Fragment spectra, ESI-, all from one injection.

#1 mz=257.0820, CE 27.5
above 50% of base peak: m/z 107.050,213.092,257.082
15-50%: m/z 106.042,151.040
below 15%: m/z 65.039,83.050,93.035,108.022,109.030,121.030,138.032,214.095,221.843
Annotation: Ion C15H13O4-, likely [M-H]- of C15H14O4; structure open. Confidence 1.00.
Peaks:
  65.039 C5H5-
  93.035 C6H5O-
  106.042 C7H6O-•
  107.050 C7H7O-
  121.030 C7H5O2-
  151.040 C8H7O3-
  213.092 C14H13O2-
  257.082 C15H13O4- precursor

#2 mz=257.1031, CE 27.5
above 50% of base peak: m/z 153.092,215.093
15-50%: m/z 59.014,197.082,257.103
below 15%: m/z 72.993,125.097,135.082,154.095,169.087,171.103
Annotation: Composition C12H17O6-; not identified further. Confidence 1.00.
Peaks:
  59.014 C2H3O2-
  72.993 C2HO3-
  135.082 C9H11O-
  153.092 C9H13O2-
  169.087 C9H13O3-
  171.103 C9H15O3-
  197.082 C10H13O4-
  215.093 C10H15O5-
  257.103 C12H17O6- precursor

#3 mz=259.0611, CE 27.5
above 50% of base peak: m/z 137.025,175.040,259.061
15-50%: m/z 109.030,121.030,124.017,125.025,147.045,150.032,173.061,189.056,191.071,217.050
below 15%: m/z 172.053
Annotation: Ion C14H11O5-, likely [M-H]- of C14H12O5; structure open. Confidence 1.00.
Peaks:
  109.030 C6H5O2-
  121.030 C7H5O2-
  124.017 C6H4O3-•
  125.025 C6H5O3-
  137.025 C7H5O3-
  147.045 C9H7O2-
  150.032 C8H6O3-•
  172.053 C11H8O2-•
  173.061 C11H9O2-
  175.040 C10H7O3-
  189.056 C11H9O3-
  217.050 C12H9O4-
  259.061 C14H11O5- precursor

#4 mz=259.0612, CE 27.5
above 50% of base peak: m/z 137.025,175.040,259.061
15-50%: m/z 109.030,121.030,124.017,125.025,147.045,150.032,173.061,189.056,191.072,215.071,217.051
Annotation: Ion C14H11O5-, likely [M-H]- of C14H12O5; structure open. Confidence 1.00.
Peaks:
  109.030 C6H5O2-
  121.030 C7H5O2-
  124.017 C6H4O3-•
  125.025 C6H5O3-
  137.025 C7H5O3-
  147.045 C9H7O2-
  150.032 C8H6O3-•
  173.061 C11H9O2-
  175.040 C10H7O3-
  189.056 C11H9O3-
  215.071 C13H11O3-
  217.051 C12H9O4-
  259.061 C14H11O5- precursor

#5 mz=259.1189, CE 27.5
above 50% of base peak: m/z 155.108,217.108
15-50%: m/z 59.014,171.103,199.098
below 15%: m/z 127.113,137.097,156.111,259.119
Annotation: Composition C12H19O6-; not identified further. Confidence 1.00.
Peaks:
  59.014 C2H3O2-
  137.097 C9H13O-
  155.108 C9H15O2-
  171.103 C9H15O3-
  199.098 C10H15O4-
  217.108 C10H17O5-
  259.119 C12H19O6- precursor

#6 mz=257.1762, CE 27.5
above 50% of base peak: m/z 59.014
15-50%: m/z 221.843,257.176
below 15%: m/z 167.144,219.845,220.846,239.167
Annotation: Composition C14H25O4-; not identified further. Confidence 1.00.
Peaks:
  59.014 C2H3O2-
  257.176 C14H25O4- precursor

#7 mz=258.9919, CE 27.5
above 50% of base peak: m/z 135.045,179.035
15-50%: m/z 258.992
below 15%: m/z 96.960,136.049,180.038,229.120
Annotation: Ion C9H7O7S-, likely [M-H]- of C9H8O7S; structure open. Class: Cinnamic acids and derivatives. Confidence 0.98.
Peaks:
  96.960 HO4S-
  135.045 C8H7O2-
  179.035 C9H7O4-
  258.992 C9H7O7S- precursor
Structure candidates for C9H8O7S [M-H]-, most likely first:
  0.12 caffeic acid 3-sulfate, O=C(O)C=Cc1ccc(O)c(OS(=O)(=O)O)c1
  0.11 Caffeic acid 4-O-sulfate, O=C(O)C=Cc1ccc(OS(=O)(=O)O)c(O)c1
  0.77 not listed

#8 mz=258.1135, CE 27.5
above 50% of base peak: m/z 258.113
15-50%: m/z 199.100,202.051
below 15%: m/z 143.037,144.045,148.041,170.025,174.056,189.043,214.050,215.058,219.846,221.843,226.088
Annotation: Ion C15H16NO3-, likely [M-H]- of C15H17NO3; structure open. Confidence 0.99.
Peaks:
  143.037 C9H5NO-•
  144.045 C9H6NO-
  148.041 C8H6NO2-
  174.056 C10H8NO2-
  189.043 C10H7NO3-•
  199.100 C13H13NO-•
  202.051 C11H8NO3-
  215.058 C12H9NO3-•
  226.088 C14H12NO2-
  258.113 C15H16NO3- precursor
Structure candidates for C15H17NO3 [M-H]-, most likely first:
  0.07 COC(=O)c1c[nH]c2cc(CC=C(C)C)c(O)cc12 (in silico)
  0.06 COC(=O)c1cc2ccc(O)c(CC=C(C)C)c2[nH]1
  0.04 COC(=O)c1c[nH]c2c(CC=C(C)C)c(O)ccc12 (in silico)
  0.03 COC(=O)c1c[nH]c2ccc(O)c(CC=C(C)C)c12 (in silico)
  0.80 not listed

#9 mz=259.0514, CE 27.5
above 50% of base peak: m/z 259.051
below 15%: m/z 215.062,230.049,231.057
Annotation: Ion C16H7N2O2-, likely [M-H]- of C16H8N2O2; structure open. Confidence 0.90.
Structure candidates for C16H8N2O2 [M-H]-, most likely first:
  0.14 2-(4-cyanophenyl)-7-hydroxy-1-benzofuran-5-carbonitrile, N#Cc1ccc(-c2cc3cc(C#N)cc(O)c3o2)cc1
  0.08 2-(3-oxoindol-2-yl)indol-3-one, O=C1C(C2=Nc3ccccc3C2=O)=Nc2ccccc21
  0.05 (5-cyanatoanthracen-1-yl) cyanate, N#COc1cccc2cc3c(OC#N)cccc3cc12
  0.05 (8-cyanatoanthracen-1-yl) cyanate, N#COc1cccc2cc3cccc(OC#N)c3cc12
  0.04 2-(4-cyano-2-hydroxyphenyl)-1-benzofuran-6-carbonitrile, N#Cc1ccc(-c2cc3ccc(C#N)cc3o2)c(O)c1
  0.64 not listed

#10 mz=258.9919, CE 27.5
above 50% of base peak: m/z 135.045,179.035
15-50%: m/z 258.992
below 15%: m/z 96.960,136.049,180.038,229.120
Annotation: Ion C9H7O7S-, likely [M-H]- of C9H8O7S; structure open. Class: Cinnamic acids and derivatives. Confidence 0.98.
Peaks:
  96.960 HO4S-
  135.045 C8H7O2-
  179.035 C9H7O4-
  258.992 C9H7O7S- precursor
Structure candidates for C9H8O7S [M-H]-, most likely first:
  0.12 caffeic acid 3-sulfate, O=C(O)C=Cc1ccc(O)c(OS(=O)(=O)O)c1
  0.11 Caffeic acid 4-O-sulfate, O=C(O)C=Cc1ccc(OS(=O)(=O)O)c(O)c1
  0.77 not listed

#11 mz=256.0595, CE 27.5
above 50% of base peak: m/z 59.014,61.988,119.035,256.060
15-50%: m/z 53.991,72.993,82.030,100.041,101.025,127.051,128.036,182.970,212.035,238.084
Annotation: Composition C8H15ClNO6-; not identified further. Confidence 0.94.
Peaks:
  59.014 C2H3O2-
  72.993 C2HO3-
  82.030 C4H4NO-
  100.041 C4H6NO2-
  101.025 C4H5O3-
  119.035 C4H7O4-
  128.036 C5H6NO3-
  182.970 C4H4ClO6-
  256.060 C8H15ClNO6- precursor

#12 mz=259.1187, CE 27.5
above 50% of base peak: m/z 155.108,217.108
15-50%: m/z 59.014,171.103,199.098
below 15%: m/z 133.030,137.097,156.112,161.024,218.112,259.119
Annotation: Composition C12H19O6-; not identified further. Confidence 1.00.
Peaks:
  59.014 C2H3O2-
  137.097 C9H13O-
  155.108 C9H15O2-
  161.024 C9H5O3-
  171.103 C9H15O3-
  199.098 C10H15O4-
  217.108 C10H17O5-
  259.119 C12H19O6- precursor

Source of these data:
Study organism: Clematis chinensis
MS platform: Q Exactive
Title: Reference metabolome of Clematis chinensis, several tissues, redundant spectra removed
